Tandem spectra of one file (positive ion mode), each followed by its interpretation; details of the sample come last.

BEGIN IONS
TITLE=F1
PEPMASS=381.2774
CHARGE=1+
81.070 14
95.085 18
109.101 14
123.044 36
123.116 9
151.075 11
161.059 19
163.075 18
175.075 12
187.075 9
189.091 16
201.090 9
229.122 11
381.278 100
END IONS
The ion is C26H37O2+. Likely class: Prenol lipids. (p = 0.92). Elutes at 756 s.

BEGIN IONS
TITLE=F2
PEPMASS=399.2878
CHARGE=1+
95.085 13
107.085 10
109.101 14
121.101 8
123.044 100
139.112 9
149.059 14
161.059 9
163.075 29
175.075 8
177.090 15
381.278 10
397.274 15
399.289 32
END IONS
Likely formula C26H38O3 ([M+H]+, ion C26H39O3+). Likely class: Prenol lipids. (p = 0.94). Elutes at 756 s.
Ranked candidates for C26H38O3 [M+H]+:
- CC(C)=CCCC(C)=CCCC(C)=CCC=C(C)CCc1cc(O)cc(O)c1O (17%)
- other (83%)

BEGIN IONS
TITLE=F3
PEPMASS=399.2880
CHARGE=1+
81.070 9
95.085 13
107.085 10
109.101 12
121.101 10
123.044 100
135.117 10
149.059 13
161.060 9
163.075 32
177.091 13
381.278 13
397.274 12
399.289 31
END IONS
Likely formula C26H38O3 ([M+H]+, ion C26H39O3+). Likely class: Prenol lipids. (p = 0.94). Elutes at 758 s.
Ranked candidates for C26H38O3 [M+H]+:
- CC(C)=CCCC(C)=CCCC(C)=CCC=C(C)CCc1cc(O)cc(O)c1O (17%)
- other (83%)

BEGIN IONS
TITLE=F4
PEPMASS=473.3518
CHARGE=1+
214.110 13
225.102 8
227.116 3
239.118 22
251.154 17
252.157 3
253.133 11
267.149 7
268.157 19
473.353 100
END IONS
Ion formula probably C32H45N2O+. This ion alone may not settle the call. (p = 0.80). Elutes at 763 s.

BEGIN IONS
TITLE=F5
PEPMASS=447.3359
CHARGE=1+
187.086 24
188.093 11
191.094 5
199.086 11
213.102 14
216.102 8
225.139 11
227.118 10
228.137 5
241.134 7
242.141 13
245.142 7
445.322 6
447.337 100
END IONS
Likely formula C30H42N2O ([M+H]+, ion C30H43N2O+). (p = 0.95). Elutes at 763 s.

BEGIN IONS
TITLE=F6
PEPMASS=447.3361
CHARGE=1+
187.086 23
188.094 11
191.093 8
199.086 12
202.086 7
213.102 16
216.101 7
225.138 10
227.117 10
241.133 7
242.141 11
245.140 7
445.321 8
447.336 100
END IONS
Likely formula C30H42N2O ([M+H]+, ion C30H43N2O+). (p = 0.95). Elutes at 765 s.

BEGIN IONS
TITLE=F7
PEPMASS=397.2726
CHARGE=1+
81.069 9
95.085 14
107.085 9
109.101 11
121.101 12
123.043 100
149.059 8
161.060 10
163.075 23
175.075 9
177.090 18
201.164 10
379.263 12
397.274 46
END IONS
The ion is C26H37O3+. (p = 1.00). Elutes at 777 s.

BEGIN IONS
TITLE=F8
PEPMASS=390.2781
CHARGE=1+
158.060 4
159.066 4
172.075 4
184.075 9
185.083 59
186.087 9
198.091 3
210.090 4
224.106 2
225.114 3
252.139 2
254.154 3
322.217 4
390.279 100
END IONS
Ion formula probably C27H36NO+. (p = 0.58). Elutes at 778 s.

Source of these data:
Organism: Ircinia (sponge)
Method: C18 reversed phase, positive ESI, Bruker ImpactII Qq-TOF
Setting: Solomon Islands
Extract: dichloromethane-methanol (1:1)
Material: frozen sponge tissue
Study: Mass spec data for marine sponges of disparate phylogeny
